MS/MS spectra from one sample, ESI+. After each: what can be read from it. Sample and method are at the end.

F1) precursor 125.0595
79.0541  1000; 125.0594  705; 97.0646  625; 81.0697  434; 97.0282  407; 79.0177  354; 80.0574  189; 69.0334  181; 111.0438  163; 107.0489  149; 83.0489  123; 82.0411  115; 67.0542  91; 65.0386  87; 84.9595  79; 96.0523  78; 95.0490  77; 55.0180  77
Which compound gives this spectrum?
The ion is C7H9O2+. It comes off at 148 s.
Peak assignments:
- m/z 55.0180 C3H3O+ (C4H6O lost)
- m/z 65.0386 C5H5+ (C2H4O2 lost)
- m/z 67.0542 C5H7+ (C2H2O2 lost)
- m/z 69.0334 C4H5O+ (C3H4O lost)
- m/z 79.0177 C5H3O+ (C2H6O lost)
- m/z 79.0541 C6H7+ (CH2O2 lost)
- m/z 81.0697 C6H9+ (CO2 lost)
- m/z 83.0489 C5H7O+ (C2H2O lost)
- m/z 95.0490 C6H7O+ (CH2O lost)
- m/z 97.0282 C5H5O2+ (C2H4 lost)
- m/z 97.0646 C6H9O+ (CO lost)
- m/z 107.0489 C7H7O+ (H2O lost)
- m/z 111.0438 C6H7O2+ (CH2 lost)
- m/z 125.0594 precursor

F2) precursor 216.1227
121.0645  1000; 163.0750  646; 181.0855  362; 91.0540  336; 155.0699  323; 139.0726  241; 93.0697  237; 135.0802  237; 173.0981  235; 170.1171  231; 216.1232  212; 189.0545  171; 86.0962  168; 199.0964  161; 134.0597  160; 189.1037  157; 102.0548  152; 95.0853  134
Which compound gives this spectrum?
The ion is C10H18NO4+. It comes off at 150 s.
Peak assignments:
- m/z 91.0540 C7H7+
- m/z 93.0697 C7H9+
- m/z 95.0853 C7H11+
- m/z 121.0645 C8H9O+ (C2H9NO3 lost)
- m/z 135.0802 C9H11O+ (CH7NO3 lost)
- m/z 155.0699 C8H11O3+ (C2H7NO lost)
- m/z 163.0750 C10H11O2+ (2 H2O + NH3 lost)
- m/z 170.1171 C9H16NO2+ (CH2O2 lost)
- m/z 181.0855 C10H13O3+ (H2O + NH3 lost)
- m/z 199.0964 C10H15O4+ (NH3 lost)
- m/z 216.1232 precursor

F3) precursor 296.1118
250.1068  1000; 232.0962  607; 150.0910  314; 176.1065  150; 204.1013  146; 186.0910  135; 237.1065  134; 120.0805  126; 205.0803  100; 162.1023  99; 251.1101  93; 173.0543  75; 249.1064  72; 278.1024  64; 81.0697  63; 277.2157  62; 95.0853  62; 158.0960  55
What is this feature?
Likely formula C14H17NO6 ([M+H]+, ion C14H18NO6+). It comes off at 150 s.
Peak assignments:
- m/z 81.0697 C6H9+
- m/z 95.0853 C7H11+
- m/z 120.0805 C8H10N+
- m/z 150.0910 C9H12NO+
- m/z 158.0960 C11H12N+
- m/z 176.1065 C11H14NO+
- m/z 186.0910 C12H12NO+
- m/z 204.1013 C12H14NO2+ (C2H4O4 lost)
- m/z 232.0962 C13H14NO3+ (CH2O2 + H2O lost)
- m/z 250.1068 C13H16NO4+ (CH2O2 lost)
- m/z 278.1024 C14H16NO5+ (H2O lost)

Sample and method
Mass spectrometer: Q Exactive
Run type: pooled QC
Method: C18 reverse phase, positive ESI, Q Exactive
Data set: Chemical and Genetic Fungal Diversity
